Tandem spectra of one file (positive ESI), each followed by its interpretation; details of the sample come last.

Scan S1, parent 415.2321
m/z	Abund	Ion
58.065	100.0	C3H8N+
69.070	2.6	C5H9+
86.096	7.0	C5H12N+
97.064	2.8
115.087	3.7	C5H11N2O+
119.085	49.0
132.081	13.3	C9H10N+
149.131	2.4
161.132	6.8
168.101	2.5
170.117	10.9
171.149	16.1	C9H19N2O+
188.070	3.3	C11H10NO2+
189.102	17.6	C11H13N2O+
196.132	7.1
199.144	7.2	C10H19N2O2+
200.091	9.4
201.163	2.5
214.107	23.0
215.110	2.8
217.096	12.0	C12H13N2O2+ (C10H18N2O2 lost)
238.155	3.0	C12H20N3O2+ (C10H11NO2 lost)
256.180	20.9	C16H22N3+ (C6H9NO4 lost)
271.205	5.8
284.175	3.5	C17H22N3O+ (C5H9NO3 lost)
301.153	2.4	C17H21N2O3+ (C5H10N2O lost)
302.149	6.8
312.170	56.3	C18H22N3O2+ (C4H9NO2 lost)
313.174	3.7
330.180	9.7	C18H24N3O3+ (C4H7NO lost)
351.849	3.4
358.210	6.0
368.265	2.6
396.287	3.1
398.270	3.5
415.234	12.7	C22H31N4O4+ (precursor)
Annotation?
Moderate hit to Tentoxin, CC(C)CC1NC(=O)C(C)N(C)C(=O)CNC(=O)C(=Cc2ccccc2)N(C)C1=O; C22H30N4O4 as [M+H]+. The formula is firmer than the structure. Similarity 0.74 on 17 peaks. Elutes at 12.2 min.

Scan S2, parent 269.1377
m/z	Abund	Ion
57.070	7.2	C4H9+
67.054	6.6	C5H7+
69.070	6.8	C5H9+
81.070	8.4	C6H9+ (C8H12O5 lost)
93.069	6.1	C7H9+ (C7H12O5 lost)
95.085	11.4	C7H11+ (C7H10O5 lost)
97.064	6.9	C6H9O+ (C8H12O4 lost)
111.080	13.2	C7H11O+ (C7H10O4 lost)
113.059	13.8	C6H9O2+ (C8H12O3 lost)
121.101	7.9
123.080	5.7	C8H11O+ (C6H10O4 lost)
131.085	6.2	C10H11+ (C4H10O5 lost)
136.061	25.6
139.038	8.3	C7H7O3+ (C7H14O2 lost)
139.075	11.7	C8H11O2+ (C6H10O3 lost)
141.054	11.3	C7H9O3+ (C7H12O2 lost)
147.080	11.4	C10H11O+ (C4H10O4 lost)
149.096	5.8	C10H13O+ (C4H8O4 lost)
165.090	15.0	C10H13O2+ (C4H8O3 lost)
167.069	7.7	C9H11O3+ (C5H10O2 lost)
177.090	9.4	C11H13O2+ (C3H8O3 lost)
179.107	10.1	C11H15O2+ (C3H6O3 lost)
181.085	17.8	C10H13O3+ (C4H8O2 lost)
192.078	12.7	C11H12O3+•
205.085	9.4	C12H13O3+ (C2H8O2 lost)
207.101	29.0	C12H15O3+ (C2H6O2 lost)
209.116	42.7	C12H17O3+ (C2H4O2 lost)
221.079	6.9	C12H13O4+ (C2H8O lost)
224.104	19.7	C12H16O4+•
225.111	40.7	C12H17O4+ (C2H4O lost)
233.080	30.4
233.116	6.9	C14H17O3+ (2 H2O lost)
251.090	6.4
251.127	27.4	C14H19O4+ (H2O lost)
251.199	7.6
269.137	100.0	C14H21O5+ (precursor)
Identity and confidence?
C14H21O5+; most likely C14H20O5 as [M+H]+. No structure assigned. (p = 0.91). Elutes at 12.3 min.
Candidates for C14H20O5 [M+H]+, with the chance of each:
COc1cc(C(C)=CC(C)(O)C(C)O)oc(=O)c1C, p=0.10
Chenopodolan A, COC1=C(C)OC2OC(C)=CC(C(C)(O)C(C)O)=C12, p=0.05
none of these, p=0.85

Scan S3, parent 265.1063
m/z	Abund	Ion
57.070	1.9
67.054	1.8
69.070	3.0
81.070	3.9
83.049	9.8	C5H7O+ (C9H10O4 lost)
83.085	2.6
93.069	1.7
95.085	3.9
97.028	4.3	C5H5O2+ (C9H12O3 lost)
97.101	2.0
109.101	1.6
111.080	1.5
121.101	2.1
123.117	1.4
135.044	3.2
135.116	2.2
139.039	36.7	C7H7O3+ (C7H10O2 lost)
139.075	6.9	C8H11O2+ (C6H6O3 lost)
143.086	1.8
159.080	2.9
163.111	1.4
167.070	8.1	C9H11O3+ (C5H6O2 lost)
168.078	100.0	C9H12O3+•
169.081	5.3
177.090	2.0
187.075	1.5
188.082	2.5
191.070	1.5
191.106	3.5
203.106	40.9	C13H15O2+ (CH2O3 lost)
204.110	2.3
219.065	1.4
219.100	3.6
247.096	11.5	C14H15O4+ (H2O lost)
247.242	2.0
265.106	86.2	C14H17O5+ (precursor)
What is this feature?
Composition C14H17O5+; not identified further. (p = 1.00). Elutes at 12.3 min.

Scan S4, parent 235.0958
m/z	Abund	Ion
95.085	2.7	C7H11+ (C6H4O4 lost)
105.070	3.5	C8H9+ (C5H6O4 lost)
113.963	6.0
119.085	4.8	C9H11+ (C4H4O4 lost)
131.085	3.3	C10H11+ (C3H4O4 lost)
131.974	3.2
133.101	3.0	C10H13+ (C3H2O4 lost)
139.039	5.4	C7H7O3+ (C6H8O lost)
147.080	3.0	C10H11O+ (C3H4O3 lost)
147.116	4.9	C11H15+ (C2O4 lost)
157.101	6.1	C12H13+ (CH2O4 lost)
159.116	5.9
159.969	2.6
161.096	8.2	C11H13O+ (C2H2O3 lost)
174.067	3.9
175.075	11.0	C11H11O2+ (C2H4O2 lost)
175.111	8.7
179.106	3.1	C11H15O2+ (C2O2 lost)
185.059	5.4	C12H9O2+ (CH6O2 lost)
185.095	4.2
189.091	16.5	C12H13O2+ (CH2O2 lost)
189.127	5.2
191.070	38.8	C11H11O3+ (C2H4O lost)
191.106	4.4	C12H15O2+ (CO2 lost)
192.075	3.3
193.049	41.4	C10H9O4+ (C3H6 lost)
193.085	2.7	C11H13O3+ (C2H2O lost)
193.122	3.4
203.106	2.9
207.065	2.5	C11H11O4+ (C2H4 lost)
207.101	5.6	C12H15O3+ (CO lost)
208.014	5.9
217.085	31.1	C13H13O3+ (H2O lost)
218.089	2.6
220.072	7.7	C12H12O4+•
235.096	100.0	C13H15O4+ (precursor)
Annotation?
Composition C13H15O4+; not identified further. (p = 1.00). Elutes at 12.3 min.

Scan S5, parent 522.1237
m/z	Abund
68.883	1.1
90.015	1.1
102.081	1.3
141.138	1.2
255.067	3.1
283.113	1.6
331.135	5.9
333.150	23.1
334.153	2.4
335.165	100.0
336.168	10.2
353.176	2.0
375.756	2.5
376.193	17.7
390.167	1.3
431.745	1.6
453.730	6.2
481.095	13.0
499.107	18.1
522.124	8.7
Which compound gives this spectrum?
Not annotated. Elutes at 12.3 min.

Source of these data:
Source: Alternaria
Acquired on: Q Exactive
Sample metadata: method: C18 reverse phase, positive ESI, Q Exactive; material: fungal culture extract; extract: ethyl acetate; time: 3 weeks
Project: Chemical and Genetic Fungal Diversity
